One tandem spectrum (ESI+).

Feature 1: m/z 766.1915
749.1632 (999) = C37H37N2O9S3+ (NH3 lost)
171.0109 (376) = C7H7O3S+
120.0443 (205) = C7H6NO+
284.1427 (205)
272.0375 (170)
306.0789 (144)
84.0806 (118) = C5H10N+
86.0964 (102) = C5H12N+
70.0650 (97) = C4H8N+
136.0755 (83) = C8H10NO+
579.1584 (79)
312.1615 (65)
236.1066 (63)
458.0717 (61)
327.1853 (54) = C23H23N2+
120.0807 (53) = C8H10N+
91.0539 (49) = C7H7+
192.0792 (47) = C6H14N3O2S+
110.0707 (47) = C5H8N3+
572.0324 (44)
184.8823 (40)
180.1019 (39)
-> [M+NH4]+ of C37H36N2O9S3: Acid Blue 9, CCN(Cc1cccc(S(=O)(=O)O)c1)c1ccc(C(=C2C=CC(=[N+](CC)Cc3cccc(S(=O)(=O)[O-])c3)C=C2)c2ccccc2S(=O)(=O)O)cc1, or an isomer much like it. Likely class: Benzene and substituted derivatives. Retention 320 s.
Structure candidates for C37H36N2O9S3 [M+NH4]+, most likely first: Acid Blue 9, CCN(Cc1cccc(S(=O)(=O)O)c1)c1ccc(C(=C2C=CC(=[N+](CC)Cc3cccc(S(=O)(=O)[O-])c3)C=C2)c2ccccc2S(=O)(=O)O)cc1: 0.43 | C.I. Acid Green 5, CCN(Cc1cccc(S(=O)(=O)O)c1)c1ccc(C(=C2C=CC(=[N+](CC)Cc3cccc(S(=O)(=O)[O-])c3)C=C2)c2ccc(S(=O)(=O)O)cc2)cc1: 0.06 | CCN(Cc1ccccc1S(=O)(=O)O)c1ccc(C(=C2C=CC(=[N+](CC)Cc3ccccc3S(=O)(=O)O)C=C2)c2ccccc2S(=O)(=O)[O-])cc1: 0.05 | other: 0.46

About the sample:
Sample origin: Mus musculus
Acquired on: Q Exactive
Dataset: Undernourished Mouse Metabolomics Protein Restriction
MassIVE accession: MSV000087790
